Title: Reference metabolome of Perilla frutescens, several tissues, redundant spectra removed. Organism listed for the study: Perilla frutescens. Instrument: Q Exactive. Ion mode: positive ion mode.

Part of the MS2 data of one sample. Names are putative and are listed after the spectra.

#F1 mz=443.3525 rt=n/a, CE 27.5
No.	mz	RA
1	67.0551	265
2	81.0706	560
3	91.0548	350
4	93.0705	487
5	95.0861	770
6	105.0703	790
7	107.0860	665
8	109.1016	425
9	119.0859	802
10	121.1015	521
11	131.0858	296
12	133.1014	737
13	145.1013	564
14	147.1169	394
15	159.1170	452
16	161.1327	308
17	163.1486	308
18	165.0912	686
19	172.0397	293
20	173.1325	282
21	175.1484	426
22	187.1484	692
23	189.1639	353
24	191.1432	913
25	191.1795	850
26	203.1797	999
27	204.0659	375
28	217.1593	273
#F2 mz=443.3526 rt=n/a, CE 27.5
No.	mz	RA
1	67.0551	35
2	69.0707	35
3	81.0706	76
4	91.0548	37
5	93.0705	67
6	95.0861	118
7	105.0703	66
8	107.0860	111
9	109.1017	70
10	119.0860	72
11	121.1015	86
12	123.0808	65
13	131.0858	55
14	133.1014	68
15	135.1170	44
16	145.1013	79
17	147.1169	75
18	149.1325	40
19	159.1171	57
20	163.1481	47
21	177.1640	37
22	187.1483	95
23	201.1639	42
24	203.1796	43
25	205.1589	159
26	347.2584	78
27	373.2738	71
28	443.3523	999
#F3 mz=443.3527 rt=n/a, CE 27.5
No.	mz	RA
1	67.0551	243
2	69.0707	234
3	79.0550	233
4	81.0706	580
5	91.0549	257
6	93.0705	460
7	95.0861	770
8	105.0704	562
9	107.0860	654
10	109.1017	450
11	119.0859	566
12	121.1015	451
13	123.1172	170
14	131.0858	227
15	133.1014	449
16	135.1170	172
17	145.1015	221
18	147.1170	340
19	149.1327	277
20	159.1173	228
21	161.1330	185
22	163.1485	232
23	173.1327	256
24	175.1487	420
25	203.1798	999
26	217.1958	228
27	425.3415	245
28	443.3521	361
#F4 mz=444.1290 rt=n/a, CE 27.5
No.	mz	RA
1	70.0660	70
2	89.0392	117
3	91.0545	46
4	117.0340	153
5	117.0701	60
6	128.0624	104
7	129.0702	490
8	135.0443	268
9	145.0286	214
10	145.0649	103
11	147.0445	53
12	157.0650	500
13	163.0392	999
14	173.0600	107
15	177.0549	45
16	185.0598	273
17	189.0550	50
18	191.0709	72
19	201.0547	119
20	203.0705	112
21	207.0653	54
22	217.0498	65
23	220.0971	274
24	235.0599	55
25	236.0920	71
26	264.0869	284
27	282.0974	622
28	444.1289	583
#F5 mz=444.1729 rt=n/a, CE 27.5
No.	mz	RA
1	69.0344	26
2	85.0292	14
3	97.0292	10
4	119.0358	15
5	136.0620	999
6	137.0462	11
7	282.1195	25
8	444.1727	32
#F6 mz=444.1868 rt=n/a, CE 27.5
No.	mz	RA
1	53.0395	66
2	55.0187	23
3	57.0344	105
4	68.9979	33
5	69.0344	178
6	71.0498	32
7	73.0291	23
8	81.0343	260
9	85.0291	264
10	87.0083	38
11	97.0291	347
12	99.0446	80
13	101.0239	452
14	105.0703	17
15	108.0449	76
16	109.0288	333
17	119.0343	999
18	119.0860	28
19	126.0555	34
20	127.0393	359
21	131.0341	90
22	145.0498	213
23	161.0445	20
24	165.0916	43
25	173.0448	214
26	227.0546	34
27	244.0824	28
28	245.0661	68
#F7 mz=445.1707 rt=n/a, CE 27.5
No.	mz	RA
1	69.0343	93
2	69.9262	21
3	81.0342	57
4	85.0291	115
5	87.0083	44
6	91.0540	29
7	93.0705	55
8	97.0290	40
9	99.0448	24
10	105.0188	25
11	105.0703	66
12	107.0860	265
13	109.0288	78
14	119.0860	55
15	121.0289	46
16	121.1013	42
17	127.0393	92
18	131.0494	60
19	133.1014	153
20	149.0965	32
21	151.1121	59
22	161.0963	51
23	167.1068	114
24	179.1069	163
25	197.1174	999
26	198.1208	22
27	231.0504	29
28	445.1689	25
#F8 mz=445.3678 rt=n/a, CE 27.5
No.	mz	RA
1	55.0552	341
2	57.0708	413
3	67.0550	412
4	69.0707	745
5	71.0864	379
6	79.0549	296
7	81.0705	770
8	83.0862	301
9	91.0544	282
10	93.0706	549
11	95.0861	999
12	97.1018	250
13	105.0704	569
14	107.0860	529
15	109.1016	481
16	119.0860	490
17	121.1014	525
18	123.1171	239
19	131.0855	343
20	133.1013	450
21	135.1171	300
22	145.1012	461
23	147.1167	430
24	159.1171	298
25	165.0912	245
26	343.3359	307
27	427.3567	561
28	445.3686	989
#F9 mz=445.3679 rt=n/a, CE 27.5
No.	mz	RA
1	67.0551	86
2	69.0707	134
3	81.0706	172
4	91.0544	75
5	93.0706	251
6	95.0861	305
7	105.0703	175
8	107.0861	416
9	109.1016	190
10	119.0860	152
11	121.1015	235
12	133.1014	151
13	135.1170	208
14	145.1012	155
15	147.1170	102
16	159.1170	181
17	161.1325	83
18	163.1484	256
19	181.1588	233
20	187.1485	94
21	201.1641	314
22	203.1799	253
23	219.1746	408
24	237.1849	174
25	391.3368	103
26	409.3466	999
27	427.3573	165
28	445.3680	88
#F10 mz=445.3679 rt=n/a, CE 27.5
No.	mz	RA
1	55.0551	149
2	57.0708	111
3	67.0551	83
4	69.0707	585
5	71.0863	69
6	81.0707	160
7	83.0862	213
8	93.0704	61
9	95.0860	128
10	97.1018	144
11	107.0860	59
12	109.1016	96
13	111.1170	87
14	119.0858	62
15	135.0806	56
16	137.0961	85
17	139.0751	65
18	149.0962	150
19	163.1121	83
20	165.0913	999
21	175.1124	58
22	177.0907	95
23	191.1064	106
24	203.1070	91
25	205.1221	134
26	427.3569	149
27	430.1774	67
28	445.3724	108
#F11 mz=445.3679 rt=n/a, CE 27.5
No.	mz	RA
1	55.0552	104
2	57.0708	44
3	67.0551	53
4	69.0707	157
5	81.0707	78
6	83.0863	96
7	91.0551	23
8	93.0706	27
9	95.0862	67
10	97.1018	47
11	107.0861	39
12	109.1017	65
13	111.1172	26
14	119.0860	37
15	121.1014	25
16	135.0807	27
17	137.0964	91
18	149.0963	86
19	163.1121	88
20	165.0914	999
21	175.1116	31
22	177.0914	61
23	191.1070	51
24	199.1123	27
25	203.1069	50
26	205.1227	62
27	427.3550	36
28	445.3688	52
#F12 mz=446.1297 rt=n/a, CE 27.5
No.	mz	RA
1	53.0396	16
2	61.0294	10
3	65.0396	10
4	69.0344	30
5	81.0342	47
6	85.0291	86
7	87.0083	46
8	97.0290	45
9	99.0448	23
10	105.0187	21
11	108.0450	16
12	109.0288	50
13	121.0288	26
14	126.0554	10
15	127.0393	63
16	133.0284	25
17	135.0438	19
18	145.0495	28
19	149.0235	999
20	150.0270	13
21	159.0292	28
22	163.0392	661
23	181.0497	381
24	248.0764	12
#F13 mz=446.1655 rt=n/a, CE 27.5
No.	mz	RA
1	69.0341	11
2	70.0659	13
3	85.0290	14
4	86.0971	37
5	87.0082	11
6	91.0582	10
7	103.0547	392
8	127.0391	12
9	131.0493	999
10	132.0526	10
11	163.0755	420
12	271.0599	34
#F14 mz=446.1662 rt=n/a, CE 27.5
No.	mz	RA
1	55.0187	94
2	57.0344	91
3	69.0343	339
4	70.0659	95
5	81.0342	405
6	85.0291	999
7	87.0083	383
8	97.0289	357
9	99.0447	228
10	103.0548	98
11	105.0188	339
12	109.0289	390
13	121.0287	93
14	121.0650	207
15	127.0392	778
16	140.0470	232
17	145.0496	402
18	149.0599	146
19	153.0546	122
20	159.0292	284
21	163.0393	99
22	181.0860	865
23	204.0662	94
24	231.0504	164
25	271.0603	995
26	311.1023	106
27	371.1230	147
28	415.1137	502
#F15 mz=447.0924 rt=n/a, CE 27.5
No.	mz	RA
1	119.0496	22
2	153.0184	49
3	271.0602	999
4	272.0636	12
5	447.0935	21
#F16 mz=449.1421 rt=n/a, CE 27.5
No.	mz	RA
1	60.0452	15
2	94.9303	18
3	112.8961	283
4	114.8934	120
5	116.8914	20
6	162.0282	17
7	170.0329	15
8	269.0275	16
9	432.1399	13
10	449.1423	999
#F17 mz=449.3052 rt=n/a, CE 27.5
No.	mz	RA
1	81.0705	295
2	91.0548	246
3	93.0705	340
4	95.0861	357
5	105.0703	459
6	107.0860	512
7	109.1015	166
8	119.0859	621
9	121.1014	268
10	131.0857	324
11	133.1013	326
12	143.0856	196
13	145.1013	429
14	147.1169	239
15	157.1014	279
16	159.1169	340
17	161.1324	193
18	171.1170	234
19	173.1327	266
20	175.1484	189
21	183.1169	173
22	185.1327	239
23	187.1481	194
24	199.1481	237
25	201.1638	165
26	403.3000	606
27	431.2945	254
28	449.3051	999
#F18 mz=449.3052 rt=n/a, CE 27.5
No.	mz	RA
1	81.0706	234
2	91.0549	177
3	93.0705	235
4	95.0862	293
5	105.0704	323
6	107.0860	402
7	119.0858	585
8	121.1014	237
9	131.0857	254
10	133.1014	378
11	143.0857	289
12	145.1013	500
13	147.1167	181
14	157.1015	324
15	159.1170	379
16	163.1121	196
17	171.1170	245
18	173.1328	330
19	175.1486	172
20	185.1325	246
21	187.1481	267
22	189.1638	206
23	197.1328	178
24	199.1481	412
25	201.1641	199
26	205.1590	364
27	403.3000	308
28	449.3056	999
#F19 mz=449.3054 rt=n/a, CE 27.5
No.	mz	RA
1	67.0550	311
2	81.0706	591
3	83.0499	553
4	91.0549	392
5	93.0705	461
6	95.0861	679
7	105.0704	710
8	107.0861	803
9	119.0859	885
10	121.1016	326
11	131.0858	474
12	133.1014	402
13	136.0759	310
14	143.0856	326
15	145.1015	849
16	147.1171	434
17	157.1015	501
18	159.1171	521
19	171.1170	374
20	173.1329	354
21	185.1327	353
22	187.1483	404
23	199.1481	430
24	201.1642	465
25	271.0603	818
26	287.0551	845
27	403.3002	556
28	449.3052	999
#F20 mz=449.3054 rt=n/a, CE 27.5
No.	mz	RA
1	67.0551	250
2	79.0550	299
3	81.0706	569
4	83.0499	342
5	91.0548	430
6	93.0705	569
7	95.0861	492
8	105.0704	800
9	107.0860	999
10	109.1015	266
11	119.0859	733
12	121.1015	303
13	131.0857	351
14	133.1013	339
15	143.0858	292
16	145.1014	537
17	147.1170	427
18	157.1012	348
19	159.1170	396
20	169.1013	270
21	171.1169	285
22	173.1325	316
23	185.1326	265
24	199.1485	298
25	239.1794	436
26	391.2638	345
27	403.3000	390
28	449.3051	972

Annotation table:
F1 (443.3525): Ion formula C29H47O3+; adduct and structure open.
Peak formulas, by exact mass: 217.1593 C15H21O+; 203.1797 C15H23+; 191.1795 C14H23+; 191.1432 C13H19O+; 189.1639 C14H21+; 187.1484 C14H19+; 175.1484 C13H19+; 173.1325 C13H17+; 165.0912 C10H13O2+; 163.1486 C12H19+; 161.1327 C12H17+; 159.1170 C12H15+; 147.1169 C11H15+; 145.1013 C11H13+; 133.1014 C10H13+; 131.0858 C10H11+; 121.1015 C9H13+; 119.0859 C9H11+; 109.1016 C8H13+; 107.0860 C8H11+; 105.0703 C8H9+; 95.0861 C7H11+; 93.0705 C7H9+; 91.0548 C7H7+; 81.0706 C6H9+; 67.0551 C5H7+
F2 (443.3526): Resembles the [M+H-H2O]+ spectrum of Panaxatriol (CC1(C)CCCC(C)(C2CCC3(C)C2C(O)CC2C4(C)CCC(O)C(C)(C)C4C(O)CC23C)O1, m/z 459.3833); the precursor differs by -CH4. Ion formula C29H47O3+. The formula is firmer than the structure.
Peak formulas, by exact mass: 443.3523 C29H47O3+ precursor; 205.1589 C14H21O+; 203.1796 C15H23+; 201.1639 C15H21+; 187.1483 C14H19+; 177.1640 C13H21+; 163.1481 C12H19+; 159.1171 C12H15+; 149.1325 C11H17+; 147.1169 C11H15+; 145.1013 C11H13+; 135.1170 C10H15+; 133.1014 C10H13+; 131.0858 C10H11+; 121.1015 C9H13+; 119.0860 C9H11+; 109.1017 C8H13+; 107.0860 C8H11+; 105.0703 C8H9+; 95.0861 C7H11+; 93.0705 C7H9+; 91.0548 C7H7+; 81.0706 C6H9+; 69.0707 C5H9+; 67.0551 C5H7+
F3 (443.3527): Level 3: related to the [M+H-2H2O]+ ion of Protopanaxatriol, CC(C)=CCCC(C)(O)C1CCC2(C)C1C(O)CC1C3(C)CCC(O)C(C)(C)C3C(O)CC12C, with +O -CH2 (+1.9793 Da). That gives C29H47O3+. Treat the relationship as a lead only.
Peak formulas, by exact mass: 443.3521 C29H47O3+ precursor; 425.3415 C29H45O2+ loss of H2O; 217.1958 C16H25+; 203.1798 C15H23+; 175.1487 C13H19+; 173.1327 C13H17+; 163.1485 C12H19+; 161.1330 C12H17+; 159.1173 C12H15+; 149.1327 C11H17+; 147.1170 C11H15+; 145.1015 C11H13+; 135.1170 C10H15+; 133.1014 C10H13+; 131.0858 C10H11+; 123.1172 C9H15+; 121.1015 C9H13+; 119.0859 C9H11+; 109.1017 C8H13+; 107.0860 C8H11+; 105.0704 C8H9+; 95.0861 C7H11+; 93.0705 C7H9+; 91.0549 C7H7+; 81.0706 C6H9+; 79.0550 C6H7+; 69.0707 C5H9+; 67.0551 C5H7+
F4 (444.1290): C22H22NO9+; most likely C22H21NO9 as [M+H]+. No structure assigned.
Peak formulas, by exact mass: 444.1289 C22H22NO9+ precursor; 282.0974 C13H16NO6+; 264.0869 C13H14NO5+; 236.0920 C12H14NO4+; 235.0599 C12H11O5+; 220.0971 C12H14NO3+; 217.0498 C12H9O4+; 207.0653 C11H11O4+; 203.0705 C12H11O3+; 201.0547 C12H9O3+; 191.0709 C11H11O3+; 189.0550 C11H9O3+; 185.0598 C12H9O2+; 177.0549 C10H9O3+; 173.0600 C11H9O2+; 163.0392 C9H7O3+; 157.0650 C11H9O+; 147.0445 C9H7O2+; 145.0649 C10H9O+; 145.0286 C9H5O2+; 135.0443 C8H7O2+; 129.0702 C10H9+; 128.0624 C10H8+•; 117.0701 C9H9+; 117.0340 C8H5O+; 91.0545 C7H7+; 89.0392 C7H5+; 70.0660 C4H8N+
F5 (444.1729): C17H26N5O9+; most likely C17H25N5O9 as [M+H]+. No structure assigned.
Candidates for C17H25N5O9 [M+H]+, with the chance of each: 5% COC1C(OC2OC(CO)C(O)C(O)C2O)C(CO)OC1n1cnc2c(N)ncnc21 (in silico); 5% COC1C(CO)OC(n2cnc3c(N)ncnc32)C1OC1OC(CO)C(O)C(O)C1O (in silico); 90% not listed
Peak formulas, by exact mass: 444.1727 C17H26N5O9+ precursor; 136.0620 C5H6N5+
F6 (444.1868): C20H30NO10+; most likely C20H26O10 as [M+NH4]+. No structure assigned.
Peak formulas, by exact mass: 245.0661 C10H13O7+; 173.0448 C7H9O5+; 165.0916 C10H13O2+; 145.0498 C6H9O4+; 131.0341 C5H7O4+; 127.0393 C6H7O3+; 119.0343 C4H7O4+; 109.0288 C6H5O2+; 101.0239 C4H5O3+; 99.0446 C5H7O2+; 97.0291 C5H5O2+; 85.0291 C4H5O2+; 81.0343 C5H5O+; 69.0344 C4H5O+; 57.0344 C3H5O+; 53.0395 C4H5+
F7 (445.1707): C20H29O11+; most likely C20H28O11 as [M+H]+. No structure assigned.
Candidates for C20H28O11 [M+H]+, with the chance of each: 11% CC1(C)CC(OC2OC(COC(=O)CC(=O)O)C(O)C(O)C2O)CC2(C)OC(=O)C=C12 (in silico); 89% not listed
Peak formulas, by exact mass: 445.1689 C20H29O11+ precursor; 197.1174 C11H17O3+; 179.1069 C11H15O2+; 167.1068 C10H15O2+; 161.0963 C11H13O+; 151.1121 C10H15O+; 133.1014 C10H13+; 131.0494 C9H7O+; 127.0393 C6H7O3+; 121.1013 C9H13+; 121.0289 C7H5O2+; 119.0860 C9H11+; 109.0288 C6H5O2+; 107.0860 C8H11+; 105.0703 C8H9+; 97.0290 C5H5O2+; 93.0705 C7H9+; 87.0083 C3H3O3+; 85.0291 C4H5O2+; 81.0342 C5H5O+; 69.0343 C4H5O+
F8 (445.3678): Ion formula C29H49O3+; adduct and structure open.
Peak formulas, by exact mass: 445.3686 C29H49O3+ precursor; 343.3359 C25H43+; 165.0912 C10H13O2+; 159.1171 C12H15+; 147.1167 C11H15+; 145.1012 C11H13+; 135.1171 C10H15+; 133.1013 C10H13+; 131.0855 C10H11+; 123.1171 C9H15+; 121.1014 C9H13+; 119.0860 C9H11+; 109.1016 C8H13+; 107.0860 C8H11+; 105.0704 C8H9+; 97.1018 C7H13+; 95.0861 C7H11+; 93.0706 C7H9+; 91.0544 C7H7+; 83.0862 C6H11+; 81.0705 C6H9+; 79.0549 C6H7+; 71.0864 C5H11+; 69.0707 C5H9+; 67.0550 C5H7+; 57.0708 C4H9+; 55.0552 C4H7+
F9 (445.3679): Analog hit: Allobetulin | CC1(C)CCC23CCC4(C)C(CCC5C6(C)CCC(O)C(C)(C)C6CCC54C)C2C1OC3 | [M+H]+ | delta +1.9793 | +O -CH2. Formula C29H48O3, [M+H]+. Treat the relationship as a lead only.
Peak formulas, by exact mass: 445.3680 C29H49O3+ precursor; 427.3573 C29H47O2+ loss of H2O; 409.3466 C29H45O+ loss of 2 H2O; 237.1849 C15H25O2+; 219.1746 C15H23O+; 203.1799 C15H23+; 201.1641 C15H21+; 187.1485 C14H19+; 163.1484 C12H19+; 161.1325 C12H17+; 159.1170 C12H15+; 147.1170 C11H15+; 145.1012 C11H13+; 135.1170 C10H15+; 133.1014 C10H13+; 121.1015 C9H13+; 119.0860 C9H11+; 109.1016 C8H13+; 107.0861 C8H11+; 105.0703 C8H9+; 95.0861 C7H11+; 93.0706 C7H9+; 91.0544 C7H7+; 81.0706 C6H9+; 69.0707 C5H9+; 67.0551 C5H7+
F10 (445.3679): Ion formula C29H49O3+; adduct and structure open.
Peak formulas, by exact mass: 445.3724 C29H49O3+ precursor; 427.3569 C29H47O2+ loss of H2O; 205.1221 C13H17O2+; 203.1070 C13H15O2+; 191.1064 C12H15O2+; 177.0907 C11H13O2+; 175.1124 C12H15O+; 165.0913 C10H13O2+; 163.1121 C11H15O+; 149.0962 C10H13O+; 139.0751 C8H11O2+; 137.0961 C9H13O+; 135.0806 C9H11O+; 119.0858 C9H11+; 111.1170 C8H15+; 109.1016 C8H13+; 107.0860 C8H11+; 97.1018 C7H13+; 95.0860 C7H11+; 93.0704 C7H9+; 83.0862 C6H11+; 81.0707 C6H9+; 71.0863 C5H11+; 69.0707 C5H9+; 67.0551 C5H7+; 57.0708 C4H9+; 55.0551 C4H7+
F11 (445.3679): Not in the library, but it fragments like alpha-TOCHOPHERYL ACETATE (CC(=O)Oc1c(C)c(C)c2c(c1C)CCC(C)(CCCC(C)CCCC(C)CCCC(C)C)O2) offset by -28.0313 = -C2H4. Formula C29H48O3, [M+H]+. The link is tentative.
Peak formulas, by exact mass: 445.3688 C29H49O3+ precursor; 165.0914 C10H13O2+; 149.0963 C10H13O+; 137.0964 C9H13O+; 135.0807 C9H11O+; 121.1014 C9H13+; 119.0860 C9H11+; 109.1017 C8H13+; 107.0861 C8H11+; 97.1018 C7H13+; 95.0862 C7H11+; 93.0706 C7H9+; 91.0551 C7H7+; 83.0863 C6H11+; 81.0707 C6H9+; 69.0707 C5H9+; 67.0551 C5H7+; 57.0708 C4H9+; 55.0552 C4H7+
F12 (446.1297): C18H24NO12+; most likely C18H20O12 as [M+NH4]+. No structure assigned. Class: Carboxylic acids and derivatives.
Candidates for C18H20O12 [M+NH4]+, with the chance of each: 16% COC(=O)c1ccccc1C(=O)OC1OC(COC(=O)CC(=O)O)C(O)C(O)C1O (in silico); 84% not listed
Peak formulas, by exact mass: 181.0497 C9H9O4+; 163.0392 C9H7O3+; 149.0235 C8H5O3+; 127.0393 C6H7O3+; 109.0288 C6H5O2+; 97.0290 C5H5O2+; 87.0083 C3H3O3+; 85.0291 C4H5O2+; 81.0342 C5H5O+
F13 (446.1655): C19H28NO11+; most likely C19H24O11 as [M+NH4]+. No structure assigned.
Candidates for C19H24O11 [M+NH4]+, with the chance of each: 16% COc1cc(C=CCO)ccc1OC1OC(COC(=O)CC(=O)O)C(O)C(O)C1O (in silico); 3% COc1cc(C=CCOC2OC(COC(=O)CC(=O)O)C(O)C(O)C2O)ccc1O (in silico); 81% not listed
Peak formulas, by exact mass: 163.0755 C10H11O2+; 131.0493 C9H7O+; 103.0547 C8H7+
F14 (446.1662): Ion formula C19H28NO11+; adduct and structure open. Class: Organooxygen compounds.
Peak formulas, by exact mass: 371.1230 C16H21NO9+•; 231.0504 C9H11O7+; 204.0662 C11H10NO3+; 181.0860 C10H13O3+; 163.0393 C9H7O3+; 159.0292 C6H7O5+; 153.0546 C8H9O3+; 149.0599 C9H9O2+; 145.0496 C6H9O4+; 140.0470 C7H8O3+•; 127.0392 C6H7O3+; 121.0650 C8H9O+; 121.0287 C7H5O2+; 109.0289 C6H5O2+; 105.0188 C3H5O4+; 103.0548 C8H7+; 99.0447 C5H7O2+; 97.0289 C5H5O2+; 87.0083 C3H3O3+; 85.0291 C4H5O2+; 81.0342 C5H5O+; 69.0343 C4H5O+; 57.0344 C3H5O+; 55.0187 C3H3O+
F15 (447.0924): C21H19O11+; most likely C21H18O11 as [M+H]+. No structure assigned. Class: Isoflavonoids.
Candidates for C21H18O11 [M+H]+, with the chance of each: 16% O=C(O)C1OC(Oc2cc(O)c3c(=O)c(-c4ccc(O)cc4)coc3c2)C(O)C(O)C1O; 84% not listed
Peak formulas, by exact mass: 447.0935 C21H19O11+ precursor; 271.0602 C15H11O5+; 153.0184 C7H5O4+
F16 (449.1421): Unassigned.
F17 (449.3052): Level 3: related to the [M+H-2H2O]+ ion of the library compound, CC(C)=CC1CC(C2CCC3(C)C4=CCC5C(C)(C)C(O)CCC5(C)C4CC(C=O)=C23)C(O)O1, with +O (+15.9949 Da). That gives C30H41O3+. Most simply an extra oxygen (hydroxylated or oxidized form), position undetermined. The formula is firmer than the structure.
Peak formulas, by exact mass: 449.3051 C30H41O3+ precursor; 431.2945 C30H39O2+ loss of H2O; 403.3000 C29H39O+ loss of CH2O2; 201.1638 C15H21+; 187.1481 C14H19+; 185.1327 C14H17+; 183.1169 C14H15+; 173.1327 C13H17+; 171.1170 C13H15+; 161.1324 C12H17+; 159.1169 C12H15+; 157.1014 C12H13+; 147.1169 C11H15+; 145.1013 C11H13+; 143.0856 C11H11+; 133.1013 C10H13+; 131.0857 C10H11+; 121.1014 C9H13+; 119.0859 C9H11+; 109.1015 C8H13+; 107.0860 C8H11+; 105.0703 C8H9+; 95.0861 C7H11+; 93.0705 C7H9+; 81.0705 C6H9+
F18 (449.3052): Level 3: related to the [M+H-H2O]+ ion of enoxolone, CC1(C(=O)O)CCC2(C)CCC3(C)C(=CC(=O)C4C5(C)CCC(O)C(C)(C)C5CCC43C)C2C1, with -H4 (-4.0313 Da). That gives C30H41O3+. The formula is firmer than the structure.
Peak formulas, by exact mass: 449.3056 C30H41O3+ precursor; 403.3000 C29H39O+ loss of CH2O2; 201.1641 C15H21+; 199.1481 C15H19+; 197.1328 C15H17+; 189.1638 C14H21+; 187.1481 C14H19+; 185.1325 C14H17+; 175.1486 C13H19+; 173.1328 C13H17+; 171.1170 C13H15+; 163.1121 C11H15O+; 159.1170 C12H15+; 157.1015 C12H13+; 147.1167 C11H15+; 145.1013 C11H13+; 143.0857 C11H11+; 133.1014 C10H13+; 131.0857 C10H11+; 121.1014 C9H13+; 119.0858 C9H11+; 107.0860 C8H11+; 105.0704 C8H9+; 95.0862 C7H11+; 93.0705 C7H9+; 91.0549 C7H7+; 81.0706 C6H9+
F19 (449.3054): Ion formula C30H41O3+; adduct and structure open.
Peak formulas, by exact mass: 449.3052 C30H41O3+ precursor; 403.3002 C29H39O+ loss of CH2O2; 201.1642 C15H21+; 199.1481 C15H19+; 187.1483 C14H19+; 185.1327 C14H17+; 173.1329 C13H17+; 171.1170 C13H15+; 159.1171 C12H15+; 157.1015 C12H13+; 147.1171 C11H15+; 145.1015 C11H13+; 143.0856 C11H11+; 133.1014 C10H13+; 131.0858 C10H11+; 121.1016 C9H13+; 119.0859 C9H11+; 107.0861 C8H11+; 105.0704 C8H9+; 95.0861 C7H11+; 93.0705 C7H9+; 91.0549 C7H7+; 83.0499 C5H7O+; 81.0706 C6H9+; 67.0550 C5H7+
F20 (449.3054): Level 3: related to the [M+H-2H2O]+ ion of cholic acid, CC(CCC(=O)O)C1CCC2C3C(O)CC4CC(O)CCC4(C)C3CC(O)C12C, with +C6H4 (+76.0313 Da). Ion formula C30H41O3+. The formula is firmer than the structure.
Peak formulas, by exact mass: 449.3051 C30H41O3+ precursor; 239.1794 C18H23+; 199.1485 C15H19+; 185.1326 C14H17+; 173.1325 C13H17+; 171.1169 C13H15+; 169.1013 C13H13+; 159.1170 C12H15+; 157.1012 C12H13+; 147.1170 C11H15+; 145.1014 C11H13+; 143.0858 C11H11+; 133.1013 C10H13+; 131.0857 C10H11+; 121.1015 C9H13+; 119.0859 C9H11+; 109.1015 C8H13+; 107.0860 C8H11+; 105.0704 C8H9+; 95.0861 C7H11+; 93.0705 C7H9+; 91.0548 C7H7+; 83.0499 C5H7O+; 81.0706 C6H9+; 79.0550 C6H7+; 67.0551 C5H7+
